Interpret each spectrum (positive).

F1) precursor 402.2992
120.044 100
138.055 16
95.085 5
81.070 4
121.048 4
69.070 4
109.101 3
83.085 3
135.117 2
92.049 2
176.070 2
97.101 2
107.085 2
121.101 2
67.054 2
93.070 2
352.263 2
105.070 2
The ion is C25H40NO3+. (p = 1.00). tR 9.0 min.
Fragment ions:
81.070 = C6H9+
95.085 = C7H11+
120.044 = C7H6NO+
138.055 = C7H8NO2+

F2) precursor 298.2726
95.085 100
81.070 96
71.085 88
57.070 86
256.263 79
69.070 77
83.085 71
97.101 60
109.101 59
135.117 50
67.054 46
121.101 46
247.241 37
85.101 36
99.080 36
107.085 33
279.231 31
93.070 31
Level 3: related to FA 18:1 amide, with +O (+15.9949 Da). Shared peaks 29, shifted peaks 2. Likely C18H35NO2, observed as [M+H]+. Treat the relationship as a lead only. tR 8.5 min.
Fragment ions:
57.070 = C4H9+
67.054 = C5H7+
69.070 = C5H9+
71.085 = C5H11+
81.070 = C6H9+
83.085 = C6H11+
85.101 = C6H13+
93.070 = C7H9+
95.085 = C7H11+
97.101 = C7H13+
99.080 = C6H11O+
107.085 = C8H11+
109.101 = C8H13+
135.117 = C10H15+
256.263 = C16H34NO+

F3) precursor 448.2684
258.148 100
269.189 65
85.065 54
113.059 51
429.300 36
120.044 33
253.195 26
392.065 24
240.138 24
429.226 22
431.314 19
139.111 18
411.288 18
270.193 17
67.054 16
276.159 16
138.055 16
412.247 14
The ion is C25H38NO6+. (p = 0.97). tR 6.1 min.
Fragment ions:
67.054 = C5H7+
85.065 = C5H9O+
113.059 = C6H9O2+
120.044 = C7H6NO+
138.055 = C7H8NO2+
139.111 = C9H15O+
240.138 = C16H18NO+
253.195 = C19H25+
258.148 = C16H20NO2+
269.189 = C19H25O+
276.159 = C16H22NO3+
412.247 = C25H34NO4+

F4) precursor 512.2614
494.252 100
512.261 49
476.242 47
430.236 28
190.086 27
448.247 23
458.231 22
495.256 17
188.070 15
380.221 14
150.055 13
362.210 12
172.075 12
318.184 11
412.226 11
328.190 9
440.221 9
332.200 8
The ion is C29H38NO7+. (p = 0.97). tR 6.2 min.
Fragment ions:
150.055 = C8H8NO2+
172.075 = C11H10NO+
188.070 = C11H10NO2+
190.086 = C11H12NO2+
318.184 = C22H24NO+
328.190 = C20H26NO3+
332.200 = C23H26NO+
362.210 = C24H28NO2+
380.221 = C24H30NO3+
412.226 = C28H30NO2+
430.236 = C28H32NO3+
440.221 = C29H30NO3+
448.247 = C28H34NO4+
458.231 = C29H32NO4+
476.242 = C29H34NO5+
494.252 = C29H36NO6+
512.261 = C29H38NO7+ precursor

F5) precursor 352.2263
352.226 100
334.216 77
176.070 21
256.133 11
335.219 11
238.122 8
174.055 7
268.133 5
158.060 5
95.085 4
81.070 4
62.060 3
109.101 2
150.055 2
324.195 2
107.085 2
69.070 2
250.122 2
Likely formula C23H29NO2 ([M+H]+, ion C23H30NO2+). (p = 0.84). tR 8.0 min.
Fragment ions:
81.070 = C6H9+
95.085 = C7H11+
158.060 = C10H8NO+
174.055 = C10H8NO2+
176.070 = C10H10NO2+
238.122 = C16H16NO+
256.133 = C16H18NO2+
268.133 = C17H18NO2+
334.216 = C23H28NO+
352.226 = C23H30NO2+ precursor

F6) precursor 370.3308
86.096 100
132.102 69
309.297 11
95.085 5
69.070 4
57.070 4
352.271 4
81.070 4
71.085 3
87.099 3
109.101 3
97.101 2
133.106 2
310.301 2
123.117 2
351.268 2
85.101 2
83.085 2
Likely formula C22H43NO3 ([M+H]+, ion C22H44NO3+). (p = 0.98). tR 8.4 min.
Possible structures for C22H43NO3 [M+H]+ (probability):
30% Leu-C16:0, CCCCCCCCCCCCCCCC(=O)NC(CC(C)C)C(=O)O
9% N-Palmitoyl isoleucine, CCCCCCCCCCCCCCCC(=O)NC(C(=O)O)C(C)CC
61% none of these
Fragment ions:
86.096 = C5H12N+
95.085 = C7H11+
132.102 = C6H14NO2+

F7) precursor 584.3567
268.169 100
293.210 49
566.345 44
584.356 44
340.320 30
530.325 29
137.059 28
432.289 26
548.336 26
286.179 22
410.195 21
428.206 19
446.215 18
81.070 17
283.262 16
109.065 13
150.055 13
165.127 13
Ion formula probably C34H50NO7+. (p = 0.77). tR 7.4 min.
Fragment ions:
81.070 = C6H9+
109.065 = C7H9O+
137.059 = C8H9O2+
150.055 = C8H8NO2+
165.127 = C11H17O+
268.169 = C18H22NO+
283.262 = C18H35O2+
286.179 = C18H24NO2+
293.210 = C18H29O3+
340.320 = C21H42NO2+
410.195 = C24H28NO5+
428.206 = C24H30NO6+
432.289 = C29H38NO2+
446.215 = C24H32NO7+
530.325 = C34H44NO4+
548.336 = C34H46NO5+
566.345 = C34H48NO6+
584.356 = C34H50NO7+ precursor

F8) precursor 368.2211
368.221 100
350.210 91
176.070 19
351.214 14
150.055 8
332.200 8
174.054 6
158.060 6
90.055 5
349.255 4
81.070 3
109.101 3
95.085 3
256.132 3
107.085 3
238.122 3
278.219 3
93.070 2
The ion is C23H30NO3+. (p = 1.00). tR 6.1 min.
Fragment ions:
90.055 = C3H8NO2+
150.055 = C8H8NO2+
158.060 = C10H8NO+
174.054 = C10H8NO2+
176.070 = C10H10NO2+
332.200 = C23H26NO+
350.210 = C23H28NO2+
368.221 = C23H30NO3+ precursor

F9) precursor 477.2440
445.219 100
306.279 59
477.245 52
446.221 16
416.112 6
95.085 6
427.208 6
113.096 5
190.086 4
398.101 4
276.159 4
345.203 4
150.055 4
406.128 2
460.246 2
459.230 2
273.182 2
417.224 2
Likely formula C24H38O8 ([M+Na]+, ion C24H38NaO8+). (p = 0.97). tR 6.0 min.
Fragment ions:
95.085 = C7H11+
113.096 = C7H13O+
445.219 = C23H34NaO7+
477.245 = C24H38NaO8+ precursor

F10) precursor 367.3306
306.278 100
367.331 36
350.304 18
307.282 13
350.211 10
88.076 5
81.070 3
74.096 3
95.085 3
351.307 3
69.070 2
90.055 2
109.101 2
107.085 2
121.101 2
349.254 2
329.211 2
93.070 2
Likely formula C22H42N2O2 ([M+H]+, ion C22H43N2O2+). (p = 0.97). tR 6.2 min.
Possible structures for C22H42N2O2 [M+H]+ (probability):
50% N-[2-(2-hydroxyethylamino)ethyl]octadeca-9,12-dienamide, CCCCCC=CCC=CCCCCCCCC(=O)NCCNCCO
50% none of these
Fragment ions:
88.076 = C4H10NO+
306.278 = C20H36NO+
350.304 = C22H40NO2+
367.331 = C22H43N2O2+ precursor

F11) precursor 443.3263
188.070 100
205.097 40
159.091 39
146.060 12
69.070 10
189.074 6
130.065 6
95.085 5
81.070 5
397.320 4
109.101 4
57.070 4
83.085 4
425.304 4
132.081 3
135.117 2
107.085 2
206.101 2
Level 2: C16:0 N-Acyl Tryptophan | C27H42N2O3 | [M+H]+ | CCCCCCCCCCCCCCCC(=O)NC(Cc1c[nH]c2ccccc12)C(=O)O Branching and double-bond position are not determined by this spectrum. tR 8.1 min.
Fragment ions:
81.070 = C6H9+
83.085 = C6H11+
95.085 = C7H11+
109.101 = C8H13+
130.065 = C9H8N+
132.081 = C9H10N+
146.060 = C9H8NO+
159.091 = C10H11N2+
188.070 = C11H10NO2+
205.097 = C11H13N2O2+
397.320 = C26H41N2O+

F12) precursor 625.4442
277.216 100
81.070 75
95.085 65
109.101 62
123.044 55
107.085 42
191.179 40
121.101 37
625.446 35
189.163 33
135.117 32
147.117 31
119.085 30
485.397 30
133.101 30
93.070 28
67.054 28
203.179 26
Ion formula probably C39H61O6+. (p = 0.88). tR 8.8 min.
Fragment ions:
67.054 = C5H7+
81.070 = C6H9+
93.070 = C7H9+
95.085 = C7H11+
107.085 = C8H11+
109.101 = C8H13+
119.085 = C9H11+
123.044 = C7H7O2+
135.117 = C10H15+
189.163 = C14H21+
191.179 = C14H23+
203.179 = C15H23+
277.216 = C18H29O2+
485.397 = C32H53O3+
625.446 = C39H61O6+ precursor

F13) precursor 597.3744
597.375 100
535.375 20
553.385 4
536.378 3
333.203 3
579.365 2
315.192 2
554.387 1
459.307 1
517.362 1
Likely formula C34H54O7 ([M+Na]+, ion C34H54NaO7+). (p = 0.99). tR 7.3 min.
Fragment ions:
315.192 = C18H28NaO3+
333.203 = C18H30NaO4+
535.375 = C33H52NaO4+
553.385 = C33H54NaO5+
579.365 = C34H52NaO6+
597.375 = C34H54NaO7+ precursor

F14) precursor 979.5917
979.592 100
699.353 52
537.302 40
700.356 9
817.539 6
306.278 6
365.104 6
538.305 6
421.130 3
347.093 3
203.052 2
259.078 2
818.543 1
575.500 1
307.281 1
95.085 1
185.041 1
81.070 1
Not annotated. tR 8.9 min.

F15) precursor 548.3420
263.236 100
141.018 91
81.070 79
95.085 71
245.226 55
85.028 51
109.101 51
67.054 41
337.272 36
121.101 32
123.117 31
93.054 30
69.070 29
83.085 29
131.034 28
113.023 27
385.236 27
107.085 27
Likely formula C27H46O10 ([M+NH4]+, ion C27H50NO10+). Class: Fatty Acyls. (p = 0.95). tR 6.6 min.
Possible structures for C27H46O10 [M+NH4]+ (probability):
19% CCCCCC=CCC=CCCCCCCCC(=O)OCC(O)COC1OC(C(=O)O)C(O)C(O)C1O
81% none of these
Fragment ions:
67.054 = C5H7+
69.070 = C5H9+
81.070 = C6H9+
83.085 = C6H11+
85.028 = C4H5O2+
93.054 = C3H9O3+
95.085 = C7H11+
107.085 = C8H11+
109.101 = C8H13+
113.023 = C5H5O3+
123.117 = C9H15+
131.034 = C5H7O4+
141.018 = C6H5O4+
245.226 = C18H29+
263.236 = C18H31O+
337.272 = C21H37O3+
385.236 = C24H33O4+

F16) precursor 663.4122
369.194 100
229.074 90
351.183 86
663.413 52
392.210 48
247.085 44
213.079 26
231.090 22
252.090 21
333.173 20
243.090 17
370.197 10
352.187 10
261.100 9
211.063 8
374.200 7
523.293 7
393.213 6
Not annotated. tR 5.8 min.

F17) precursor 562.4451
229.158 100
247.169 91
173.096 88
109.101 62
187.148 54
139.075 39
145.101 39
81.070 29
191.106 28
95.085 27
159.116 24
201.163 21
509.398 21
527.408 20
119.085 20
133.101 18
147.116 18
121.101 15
Likely formula C34H56O5 ([M+NH4]+, ion C34H60NO5+). (p = 0.98). tR 9.3 min.
Fragment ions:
81.070 = C6H9+
95.085 = C7H11+
109.101 = C8H13+
119.085 = C9H11+
139.075 = C8H11O2+
145.101 = C11H13+
159.116 = C12H15+
173.096 = C12H13O+
187.148 = C14H19+
191.106 = C12H15O2+
201.163 = C15H21+
229.158 = C16H21O+
247.169 = C16H23O2+
509.398 = C34H53O3+
527.408 = C34H55O4+

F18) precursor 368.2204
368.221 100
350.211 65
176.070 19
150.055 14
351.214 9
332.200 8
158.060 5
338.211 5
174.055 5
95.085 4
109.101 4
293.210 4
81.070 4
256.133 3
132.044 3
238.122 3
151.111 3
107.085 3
The ion is C23H30NO3+. (p = 1.00). tR 6.8 min.
Fragment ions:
81.070 = C6H9+
95.085 = C7H11+
107.085 = C8H11+
109.101 = C8H13+
132.044 = C8H6NO+
150.055 = C8H8NO2+
151.111 = C10H15O+
158.060 = C10H8NO+
174.055 = C10H8NO2+
176.070 = C10H10NO2+
238.122 = C16H16NO+
256.133 = C16H18NO2+
332.200 = C23H26NO+
338.211 = C22H28NO2+
350.211 = C23H28NO2+
368.221 = C23H30NO3+ precursor

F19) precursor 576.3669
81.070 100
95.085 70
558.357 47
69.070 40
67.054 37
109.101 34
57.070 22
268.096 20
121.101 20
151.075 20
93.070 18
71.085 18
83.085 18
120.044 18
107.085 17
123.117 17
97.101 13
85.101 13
Formula only (level 4): ion C36H50NO5+; adduct uncertain. tR 8.9 min.
Fragment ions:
57.070 = C4H9+
67.054 = C5H7+
69.070 = C5H9+
71.085 = C5H11+
81.070 = C6H9+
83.085 = C6H11+
85.101 = C6H13+
93.070 = C7H9+
95.085 = C7H11+
97.101 = C7H13+
107.085 = C8H11+
109.101 = C8H13+
120.044 = C7H6NO+
123.117 = C9H15+
151.075 = C9H11O2+
268.096 = C16H14NO3+
558.357 = C36H48NO4+

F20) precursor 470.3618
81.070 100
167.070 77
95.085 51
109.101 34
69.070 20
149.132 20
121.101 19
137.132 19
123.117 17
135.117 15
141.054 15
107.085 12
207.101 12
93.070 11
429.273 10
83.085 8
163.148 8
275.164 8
The ion is C30H48NO3+. Class: Prenol lipids. (p = 1.00). tR 9.2 min.
Fragment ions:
69.070 = C5H9+
81.070 = C6H9+
83.085 = C6H11+
93.070 = C7H9+
95.085 = C7H11+
107.085 = C8H11+
109.101 = C8H13+
123.117 = C9H15+
135.117 = C10H15+
137.132 = C10H17+
141.054 = C7H9O3+
149.132 = C11H17+
163.148 = C12H19+
167.070 = C9H11O3+
207.101 = C12H15O3+
275.164 = C17H23O3+

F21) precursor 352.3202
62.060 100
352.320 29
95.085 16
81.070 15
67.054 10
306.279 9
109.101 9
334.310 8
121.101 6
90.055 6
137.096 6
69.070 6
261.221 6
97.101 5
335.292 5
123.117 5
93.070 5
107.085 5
Fragments are those of a N-acylethanolamine. Mass fits NAE 20:2, C22H41NO2, as [M+H]+. Double-bond position and branching are not determined. tR 7.8 min.
Fragment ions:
62.060 = C2H8NO+
67.054 = C5H7+
69.070 = C5H9+
81.070 = C6H9+
90.055 = C3H8NO2+
93.070 = C7H9+
95.085 = C7H11+
97.101 = C7H13+
107.085 = C8H11+
109.101 = C8H13+
123.117 = C9H15+
137.096 = C9H13O+
306.279 = C20H36NO+
334.310 = C22H40NO+
352.320 = C22H42NO2+ precursor

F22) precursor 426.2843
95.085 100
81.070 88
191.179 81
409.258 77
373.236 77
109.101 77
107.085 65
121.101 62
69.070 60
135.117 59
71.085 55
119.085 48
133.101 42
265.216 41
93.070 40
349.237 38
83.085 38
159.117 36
The ion is C23H40NO6+. (p = 0.96). tR 6.4 min.
Fragment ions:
69.070 = C5H9+
71.085 = C5H11+
81.070 = C6H9+
83.085 = C6H11+
93.070 = C7H9+
95.085 = C7H11+
107.085 = C8H11+
109.101 = C8H13+
119.085 = C9H11+
135.117 = C10H15+
159.117 = C12H15+
191.179 = C14H23+
265.216 = C17H29O2+
349.237 = C21H33O4+
373.236 = C23H33O4+
409.258 = C23H37O6+

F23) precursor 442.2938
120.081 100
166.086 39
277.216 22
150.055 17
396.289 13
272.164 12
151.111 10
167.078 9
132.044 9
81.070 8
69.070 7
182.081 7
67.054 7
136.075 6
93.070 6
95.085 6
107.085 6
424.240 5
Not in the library, but it fragments like FA 18:3 amide of phenylalanine offset by +15.9949 = +O. (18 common, 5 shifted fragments) Formula C27H39NO4, [M+H]+. The link is tentative. tR 6.9 min.
Fragment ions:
67.054 = C5H7+
69.070 = C5H9+
81.070 = C6H9+
93.070 = C7H9+
95.085 = C7H11+
107.085 = C8H11+
120.081 = C8H10N+
136.075 = C8H10NO+
151.111 = C10H15O+
166.086 = C9H12NO2+
182.081 = C9H12NO3+
277.216 = C18H29O2+
396.289 = C26H38NO2+

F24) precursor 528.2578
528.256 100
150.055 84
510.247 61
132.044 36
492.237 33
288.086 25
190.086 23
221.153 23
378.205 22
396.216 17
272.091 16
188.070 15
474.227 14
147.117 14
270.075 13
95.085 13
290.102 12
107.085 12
The ion is C29H38NO8+. (p = 0.96). tR 5.6 min.
Fragment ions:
95.085 = C7H11+
107.085 = C8H11+
132.044 = C8H6NO+
150.055 = C8H8NO2+
188.070 = C11H10NO2+
190.086 = C11H12NO2+
221.153 = C14H21O2+
270.075 = C15H12NO4+
272.091 = C15H14NO4+
288.086 = C15H14NO5+
290.102 = C15H16NO5+
378.205 = C24H28NO3+
396.216 = C24H30NO4+
474.227 = C29H32NO5+
492.237 = C29H34NO6+
510.247 = C29H36NO7+
528.256 = C29H38NO8+ precursor

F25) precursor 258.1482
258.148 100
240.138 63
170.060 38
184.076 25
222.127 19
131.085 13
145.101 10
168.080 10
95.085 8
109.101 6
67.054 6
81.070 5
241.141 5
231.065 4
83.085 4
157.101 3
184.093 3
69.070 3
The ion is best explained as C16H20NO2+. tR 6.1 min.
Fragment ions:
67.054 = C5H7+
69.070 = C5H9+
81.070 = C6H9+
83.085 = C6H11+
95.085 = C7H11+
109.101 = C8H13+
131.085 = C10H11+
145.101 = C11H13+
157.101 = C12H13+
168.080 = C12H10N+
170.060 = C11H8NO+
184.076 = C12H10NO+
222.127 = C16H16N+
240.138 = C16H18NO+
258.148 = C16H20NO2+ precursor

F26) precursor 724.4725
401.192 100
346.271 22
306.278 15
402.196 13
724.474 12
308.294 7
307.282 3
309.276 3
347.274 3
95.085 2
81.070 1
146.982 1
Unknown. tR 8.4 min.

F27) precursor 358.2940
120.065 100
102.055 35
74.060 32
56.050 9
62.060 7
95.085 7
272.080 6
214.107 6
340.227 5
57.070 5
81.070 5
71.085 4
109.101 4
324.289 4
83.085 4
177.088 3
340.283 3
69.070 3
[M+H]+ of C20H39NO4. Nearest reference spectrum Thr-C16:0, CCCCCCCCCCCCCCCC(=O)NC(C(=O)O)C(C)O; the fit is partial, so an isomer is as likely. Could also be CCCCCCCCCCCCCCCC(=O)NC(CCO)C(=O)O. tR 7.4 min.
Fragment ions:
56.050 = C3H6N+
57.070 = C4H9+
69.070 = C5H9+
71.085 = C5H11+
74.060 = C3H8NO+
81.070 = C6H9+
83.085 = C6H11+
95.085 = C7H11+
102.055 = C4H8NO2+
109.101 = C8H13+
120.065 = C4H10NO3+
340.283 = C20H38NO3+

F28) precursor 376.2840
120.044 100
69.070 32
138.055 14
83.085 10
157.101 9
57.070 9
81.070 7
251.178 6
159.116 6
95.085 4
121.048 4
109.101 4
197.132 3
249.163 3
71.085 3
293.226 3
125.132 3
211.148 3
The ion is C23H38NO3+. (p = 1.00). tR 8.9 min.
Fragment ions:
57.070 = C4H9+
69.070 = C5H9+
81.070 = C6H9+
83.085 = C6H11+
95.085 = C7H11+
109.101 = C8H13+
120.044 = C7H6NO+
138.055 = C7H8NO2+
157.101 = C12H13+
159.116 = C12H15+

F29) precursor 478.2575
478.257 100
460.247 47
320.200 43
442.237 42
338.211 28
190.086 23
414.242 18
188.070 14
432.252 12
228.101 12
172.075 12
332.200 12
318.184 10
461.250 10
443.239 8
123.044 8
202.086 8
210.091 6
Ion formula probably C29H36NO5+. (p = 0.86). tR 6.7 min.
Fragment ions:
123.044 = C7H7O2+
172.075 = C11H10NO+
188.070 = C11H10NO2+
190.086 = C11H12NO2+
202.086 = C12H12NO2+
210.091 = C14H12NO+
228.101 = C14H14NO2+
318.184 = C22H24NO+
320.200 = C22H26NO+
332.200 = C23H26NO+
338.211 = C22H28NO2+
414.242 = C28H32NO2+
432.252 = C28H34NO3+
442.237 = C29H32NO3+
460.247 = C29H34NO4+
478.257 = C29H36NO5+ precursor

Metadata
Organism or sample type: Alternaria
Acquired on: Q Exactive
Preparation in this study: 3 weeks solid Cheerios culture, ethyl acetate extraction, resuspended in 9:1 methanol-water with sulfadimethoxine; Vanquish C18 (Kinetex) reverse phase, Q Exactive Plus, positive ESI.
Material: fungal culture extract
Extract: ethyl acetate
Time: 3 weeks
Method: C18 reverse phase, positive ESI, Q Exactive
Data set: Chemical and Genetic Fungal Diversity
Repository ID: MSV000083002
